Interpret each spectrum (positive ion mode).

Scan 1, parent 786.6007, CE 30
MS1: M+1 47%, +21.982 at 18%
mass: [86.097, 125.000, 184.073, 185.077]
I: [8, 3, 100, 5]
ann: ["C5H12N+", null, "C5H15NO4P+", null]
-> phosphatidylcholine; PC 36:2; C44H84NO8P; [M+H]+. RT = 10.0 min

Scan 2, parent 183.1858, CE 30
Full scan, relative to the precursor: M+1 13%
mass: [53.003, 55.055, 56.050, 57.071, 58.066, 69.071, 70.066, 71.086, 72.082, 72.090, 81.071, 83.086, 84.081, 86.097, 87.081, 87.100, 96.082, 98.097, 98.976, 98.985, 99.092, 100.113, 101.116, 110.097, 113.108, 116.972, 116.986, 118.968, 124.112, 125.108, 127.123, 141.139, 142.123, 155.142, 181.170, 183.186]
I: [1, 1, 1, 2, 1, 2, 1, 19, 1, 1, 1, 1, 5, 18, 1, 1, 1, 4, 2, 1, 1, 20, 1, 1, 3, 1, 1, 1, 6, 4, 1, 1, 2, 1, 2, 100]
ann: [null, null, "C3H6N+ loss of C8H17N", "C4H9+ loss of C7H14N2", "C3H8N+ loss of C8H15N", "C5H9+ loss of C6H14N2", null, "C5H11+ loss of C6H12N2", "C4H10N+ loss of C7H13N", null, null, "C6H11+ loss of C5H12N2", "C5H10N+ loss of C6H13N", "C5H12N+ loss of C6H11N", null, null, null, "C6H12N+ loss of C5H11N", null, null, "C5H11N2+ loss of C6H12", "C6H14N+ loss of C5H9N", null, null, "C6H13N2+ loss of C5H10", null, null, null, "C8H14N+ loss of C3H9N", "C7H13N2+ loss of C4H10", "C7H15N2+ loss of C4H8", "C8H17N2+ loss of C3H6", null, null, null, "precursor"]
-> The ion is C11H23N2+. Estimated probability 0.99. RT = 10.1 min

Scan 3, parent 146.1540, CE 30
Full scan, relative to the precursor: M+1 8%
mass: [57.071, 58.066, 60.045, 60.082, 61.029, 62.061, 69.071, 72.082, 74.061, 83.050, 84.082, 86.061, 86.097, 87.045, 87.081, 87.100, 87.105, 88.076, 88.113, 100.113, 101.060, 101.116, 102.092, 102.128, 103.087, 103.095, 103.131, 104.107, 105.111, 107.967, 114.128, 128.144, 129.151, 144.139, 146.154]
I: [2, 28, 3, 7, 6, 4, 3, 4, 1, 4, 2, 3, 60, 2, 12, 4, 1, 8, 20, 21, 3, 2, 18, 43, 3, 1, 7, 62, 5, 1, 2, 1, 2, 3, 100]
ann: [null, "C3H8N+ loss of C5H12O", "C2H6NO+ loss of C6H14", "C3H10N+ loss of C5H10O", null, "C2H8NO+ loss of C6H12", "C5H9+ loss of C3H11NO", "C4H10N+ loss of C4H10O", null, null, null, null, "C5H12N+ loss of C3H8O", null, "C5H11O+ loss of C3H9N", null, null, "C4H10NO+ loss of C4H10", "C5H14N+ loss of C3H6O", "C6H14N+ loss of C2H6O", null, null, "C5H12NO+ loss of C3H8", "C6H16N+ loss of C2H4O", null, null, null, "C5H14NO+ loss of C3H6", null, null, null, null, null, null, "precursor"]
-> The ion is C8H20NO+. Likely class: Organonitrogen compounds. Estimated probability 0.93. RT = 10.1 min

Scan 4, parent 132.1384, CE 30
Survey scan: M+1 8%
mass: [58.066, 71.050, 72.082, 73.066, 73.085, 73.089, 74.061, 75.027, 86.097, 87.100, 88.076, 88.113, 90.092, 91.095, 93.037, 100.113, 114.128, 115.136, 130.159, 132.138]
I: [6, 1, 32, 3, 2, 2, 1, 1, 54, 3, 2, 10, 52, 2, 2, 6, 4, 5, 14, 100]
ann: ["C3H8N+ loss of C4H10O", null, "C4H10N+ loss of C3H8O", "C4H9O+ loss of C3H9N", null, null, null, null, "C5H12N+ loss of C2H6O", null, null, "C5H14N+ loss of C2H4O", "C4H12NO+ loss of C3H6", null, null, "C6H14N+ loss of CH4O", "C7H16N+ loss of H2O", null, null, "precursor"]
-> The ion is C7H18NO+. Estimated probability 1.00. RT = 10.1 min

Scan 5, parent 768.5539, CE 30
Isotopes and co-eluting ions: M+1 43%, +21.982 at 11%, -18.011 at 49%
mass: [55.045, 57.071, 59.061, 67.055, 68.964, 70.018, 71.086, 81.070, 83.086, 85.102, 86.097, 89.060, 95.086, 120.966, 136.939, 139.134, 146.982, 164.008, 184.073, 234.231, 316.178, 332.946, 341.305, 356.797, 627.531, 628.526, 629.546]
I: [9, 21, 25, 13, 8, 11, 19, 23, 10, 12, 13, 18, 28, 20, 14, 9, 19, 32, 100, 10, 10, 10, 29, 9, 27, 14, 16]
ann: [null, "C4H9+", null, "C5H7+", null, null, "C5H11+", "C6H9+", "C6H11+", "C6H13+", "C5H12N+", null, "C7H11+", null, null, null, null, null, "C5H15NO4P+", null, null, null, null, null, null, null, null]
-> The ion is C43H79NO8P+. Likely class: Glycerophospholipids. Estimated probability 0.93. RT = 10.1 min

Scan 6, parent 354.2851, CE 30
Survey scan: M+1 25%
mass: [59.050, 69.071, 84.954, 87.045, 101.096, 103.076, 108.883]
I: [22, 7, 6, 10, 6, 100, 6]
ann: ["C3H7O+", "C5H9+", null, "C4H7O2+", "C6H13O+", "C5H11O2+", null]
-> Likely formula C17H36O6 ([M+NH4]+, ion C17H40NO6+). Estimated probability 0.92. RT = 10.1 min.
Chance of each structure for C17H36O6 [M+NH4]+: 0.40 CCCCOCCOCCOCOCCOCCOCCCC; 0.60 something else

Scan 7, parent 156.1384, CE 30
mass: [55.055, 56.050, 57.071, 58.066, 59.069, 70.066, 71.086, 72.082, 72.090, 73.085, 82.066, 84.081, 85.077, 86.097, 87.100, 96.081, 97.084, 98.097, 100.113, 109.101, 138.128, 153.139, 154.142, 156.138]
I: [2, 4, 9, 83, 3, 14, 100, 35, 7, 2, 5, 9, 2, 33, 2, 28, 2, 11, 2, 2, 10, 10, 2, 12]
ann: [null, "C3H6N+ loss of C6H12O", "C4H9+ loss of C5H9NO", "C3H8N+ loss of C6H10O", null, "C4H8N+ loss of C5H10O", "C5H11+ loss of C4H7NO", "C4H10N+ loss of C5H8O", null, null, "C5H8N+ loss of C4H10O", "C5H10N+ loss of C4H8O", null, "C5H12N+ loss of C4H6O", null, "C6H10N+ loss of C3H8O", null, "C6H12N+ loss of C3H6O", null, null, "C9H16N+ loss of H2O", null, null, "precursor"]
-> Likely formula C9H17NO ([M+H]+, ion C9H18NO+). Estimated probability 0.90. RT = 10.1 min

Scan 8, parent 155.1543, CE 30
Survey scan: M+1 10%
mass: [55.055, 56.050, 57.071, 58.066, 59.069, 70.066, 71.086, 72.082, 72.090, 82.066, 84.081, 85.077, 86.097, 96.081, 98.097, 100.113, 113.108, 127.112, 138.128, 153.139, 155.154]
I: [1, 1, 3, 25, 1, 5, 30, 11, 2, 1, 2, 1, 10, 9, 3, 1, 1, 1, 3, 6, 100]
ann: [null, "C3H6N+ loss of C6H13N", "C4H9+ loss of C5H10N2", "C3H8N+ loss of C6H11N", null, "C4H8N+ loss of C5H11N", "C5H11+ loss of C4H8N2", "C4H10N+ loss of C5H9N", null, "C5H8N+ loss of C4H11N", "C5H10N+ loss of C4H9N", null, "C5H12N+ loss of C4H7N", "C6H10N+ loss of C3H9N", "C6H12N+ loss of C3H7N", null, null, null, "C9H16N+ loss of NH3", null, "precursor"]
-> The ion is C9H19N2+. Estimated probability 0.98. RT = 10.2 min

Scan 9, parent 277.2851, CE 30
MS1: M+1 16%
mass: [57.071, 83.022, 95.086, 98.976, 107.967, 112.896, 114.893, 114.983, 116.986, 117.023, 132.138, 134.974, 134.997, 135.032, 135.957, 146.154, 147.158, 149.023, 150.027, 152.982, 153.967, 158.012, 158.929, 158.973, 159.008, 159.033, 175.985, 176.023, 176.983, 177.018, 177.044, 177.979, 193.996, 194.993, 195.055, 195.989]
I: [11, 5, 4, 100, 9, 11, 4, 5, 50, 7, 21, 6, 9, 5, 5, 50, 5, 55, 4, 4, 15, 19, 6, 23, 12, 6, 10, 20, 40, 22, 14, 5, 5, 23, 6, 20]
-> Not annotated. RT = 10.2 min

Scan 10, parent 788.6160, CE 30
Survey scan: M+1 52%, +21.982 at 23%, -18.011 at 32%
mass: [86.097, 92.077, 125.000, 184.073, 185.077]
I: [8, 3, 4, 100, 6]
ann: ["C5H12N+", null, null, "C5H15NO4P+", null]
-> Level 3: PC 36:1 | C44H86NO8P | [M+H]+. RT = 10.2 min

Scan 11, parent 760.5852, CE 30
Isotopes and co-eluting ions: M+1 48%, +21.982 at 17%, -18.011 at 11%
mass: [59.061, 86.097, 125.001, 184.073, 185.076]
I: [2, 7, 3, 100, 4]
ann: [null, "C5H12N+", null, "C5H15NO4P+", null]
-> phosphatidylcholine; PC 34:1; C42H82NO8P; [M+H]+. RT = 10.2 min

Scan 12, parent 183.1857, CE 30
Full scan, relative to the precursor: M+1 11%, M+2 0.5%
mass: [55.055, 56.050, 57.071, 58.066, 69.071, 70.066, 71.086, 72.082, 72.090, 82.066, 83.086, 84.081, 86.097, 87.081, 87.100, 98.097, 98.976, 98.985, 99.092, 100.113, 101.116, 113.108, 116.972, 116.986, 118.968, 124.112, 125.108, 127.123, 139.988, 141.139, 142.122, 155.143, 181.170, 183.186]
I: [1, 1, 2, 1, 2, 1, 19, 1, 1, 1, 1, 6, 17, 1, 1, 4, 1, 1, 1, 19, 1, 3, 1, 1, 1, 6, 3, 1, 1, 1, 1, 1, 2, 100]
ann: ["C4H7+ loss of C7H16N2", null, "C4H9+ loss of C7H14N2", "C3H8N+ loss of C8H15N", "C5H9+ loss of C6H14N2", null, "C5H11+ loss of C6H12N2", "C4H10N+ loss of C7H13N", null, null, "C6H11+ loss of C5H12N2", "C5H10N+ loss of C6H13N", "C5H12N+ loss of C6H11N", null, null, "C6H12N+ loss of C5H11N", null, null, "C5H11N2+ loss of C6H12", "C6H14N+ loss of C5H9N", null, "C6H13N2+ loss of C5H10", null, null, null, "C8H14N+ loss of C3H9N", "C7H13N2+ loss of C4H10", "C7H15N2+ loss of C4H8", null, "C8H17N2+ loss of C3H6", null, null, null, "precursor"]
-> The ion is C11H23N2+. Estimated probability 0.99. RT = 10.3 min

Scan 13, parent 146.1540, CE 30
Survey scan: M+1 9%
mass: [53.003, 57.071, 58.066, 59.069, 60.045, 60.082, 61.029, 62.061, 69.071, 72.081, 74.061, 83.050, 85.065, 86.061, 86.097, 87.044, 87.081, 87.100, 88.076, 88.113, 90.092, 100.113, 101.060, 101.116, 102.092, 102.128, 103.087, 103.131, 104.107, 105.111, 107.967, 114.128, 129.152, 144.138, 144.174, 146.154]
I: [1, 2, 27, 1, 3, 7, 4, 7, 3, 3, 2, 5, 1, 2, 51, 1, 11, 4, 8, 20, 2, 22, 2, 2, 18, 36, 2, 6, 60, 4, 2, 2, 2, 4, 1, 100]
ann: [null, null, "C3H8N+ loss of C5H12O", null, "C2H6NO+ loss of C6H14", "C3H10N+ loss of C5H10O", null, "C2H8NO+ loss of C6H12", "C5H9+ loss of C3H11NO", "C4H10N+ loss of C4H10O", null, null, null, null, "C5H12N+ loss of C3H8O", null, "C5H11O+ loss of C3H9N", null, "C4H10NO+ loss of C4H10", "C5H14N+ loss of C3H6O", null, "C6H14N+ loss of C2H6O", null, null, "C5H12NO+ loss of C3H8", "C6H16N+ loss of C2H4O", null, null, "C5H14NO+ loss of C3H6", null, null, null, null, null, null, "precursor"]
-> The ion is C8H20NO+. Estimated probability 0.93. RT = 10.3 min

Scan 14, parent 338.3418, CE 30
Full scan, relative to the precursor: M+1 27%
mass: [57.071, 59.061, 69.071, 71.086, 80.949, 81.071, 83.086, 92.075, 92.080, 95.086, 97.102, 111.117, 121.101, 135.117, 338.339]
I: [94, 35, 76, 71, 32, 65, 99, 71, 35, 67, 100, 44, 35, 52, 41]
ann: ["C4H9+", null, "C5H9+", "C5H11+", null, "C6H9+", "C6H11+", null, null, "C7H11+", "C7H13+", "C8H15+", "C9H13+", "C10H15+", null]
-> The ion is C22H44NO+. Estimated probability 1.00. RT = 10.3 min

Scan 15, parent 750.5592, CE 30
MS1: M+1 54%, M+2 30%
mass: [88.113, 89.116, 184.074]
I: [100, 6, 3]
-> Unknown. RT = 10.3 min

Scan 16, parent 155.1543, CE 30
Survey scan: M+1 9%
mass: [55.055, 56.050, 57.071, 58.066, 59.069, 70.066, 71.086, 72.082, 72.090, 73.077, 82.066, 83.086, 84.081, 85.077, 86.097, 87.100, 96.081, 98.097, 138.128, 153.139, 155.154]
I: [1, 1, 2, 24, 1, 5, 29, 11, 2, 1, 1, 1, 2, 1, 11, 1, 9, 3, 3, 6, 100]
ann: [null, null, "C4H9+ loss of C5H10N2", "C3H8N+ loss of C6H11N", null, "C4H8N+ loss of C5H11N", "C5H11+ loss of C4H8N2", "C4H10N+ loss of C5H9N", null, null, null, null, "C5H10N+ loss of C4H9N", null, "C5H12N+ loss of C4H7N", null, "C6H10N+ loss of C3H9N", "C6H12N+ loss of C3H7N", "C9H16N+ loss of NH3", null, "precursor"]
-> The ion is C9H19N2+. Estimated probability 0.98. RT = 10.4 min

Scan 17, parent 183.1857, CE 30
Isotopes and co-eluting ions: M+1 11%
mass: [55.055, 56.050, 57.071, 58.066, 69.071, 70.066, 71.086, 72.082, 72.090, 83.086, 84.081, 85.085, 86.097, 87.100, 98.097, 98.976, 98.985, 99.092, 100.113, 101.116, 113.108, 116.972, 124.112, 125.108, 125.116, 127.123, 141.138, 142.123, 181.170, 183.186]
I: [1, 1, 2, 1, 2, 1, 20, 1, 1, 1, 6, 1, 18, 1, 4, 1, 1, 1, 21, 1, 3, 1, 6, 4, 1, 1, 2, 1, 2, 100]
ann: [null, null, "C4H9+ loss of C7H14N2", "C3H8N+ loss of C8H15N", "C5H9+ loss of C6H14N2", null, "C5H11+ loss of C6H12N2", "C4H10N+ loss of C7H13N", null, "C6H11+ loss of C5H12N2", "C5H10N+ loss of C6H13N", null, "C5H12N+ loss of C6H11N", null, "C6H12N+ loss of C5H11N", null, null, "C5H11N2+ loss of C6H12", "C6H14N+ loss of C5H9N", null, "C6H13N2+ loss of C5H10", null, "C8H14N+ loss of C3H9N", "C7H13N2+ loss of C4H10", null, "C7H15N2+ loss of C4H8", "C8H17N2+ loss of C3H6", null, null, "precursor"]
-> The ion is C11H23N2+. Estimated probability 0.99. RT = 10.5 min

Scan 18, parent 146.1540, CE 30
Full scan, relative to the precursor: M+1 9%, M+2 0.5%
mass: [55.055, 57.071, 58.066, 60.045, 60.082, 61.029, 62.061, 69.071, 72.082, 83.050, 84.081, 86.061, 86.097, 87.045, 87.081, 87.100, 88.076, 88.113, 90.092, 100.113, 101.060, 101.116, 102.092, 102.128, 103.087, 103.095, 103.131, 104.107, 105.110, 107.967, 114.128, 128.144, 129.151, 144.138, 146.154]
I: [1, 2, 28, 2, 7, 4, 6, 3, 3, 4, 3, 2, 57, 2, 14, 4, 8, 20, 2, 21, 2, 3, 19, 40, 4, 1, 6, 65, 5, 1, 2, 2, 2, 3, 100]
ann: [null, null, "C3H8N+ loss of C5H12O", null, "C3H10N+ loss of C5H10O", null, "C2H8NO+ loss of C6H12", "C5H9+ loss of C3H11NO", "C4H10N+ loss of C4H10O", null, null, null, "C5H12N+ loss of C3H8O", null, "C5H11O+ loss of C3H9N", null, "C4H10NO+ loss of C4H10", "C5H14N+ loss of C3H6O", null, "C6H14N+ loss of C2H6O", null, null, "C5H12NO+ loss of C3H8", "C6H16N+ loss of C2H4O", null, null, null, "C5H14NO+ loss of C3H6", null, null, null, null, null, null, "precursor"]
-> The ion is C8H20NO+. Estimated probability 0.93. RT = 10.5 min

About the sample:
Organism or sample type: Homo sapiens
Instrument: Thermo Q Exactive Orbitrap
Study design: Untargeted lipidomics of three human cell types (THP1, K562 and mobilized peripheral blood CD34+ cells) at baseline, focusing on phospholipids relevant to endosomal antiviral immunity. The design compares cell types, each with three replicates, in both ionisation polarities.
Run details: material: cultured cells; strain: K562; genotype: IFITM3 overexpression; group: K562 Oe-IFITM3; chromatography: Reversed phase; ACQUITY UPLC HSS T3 (150 x 2.1mm,1.8um)
Data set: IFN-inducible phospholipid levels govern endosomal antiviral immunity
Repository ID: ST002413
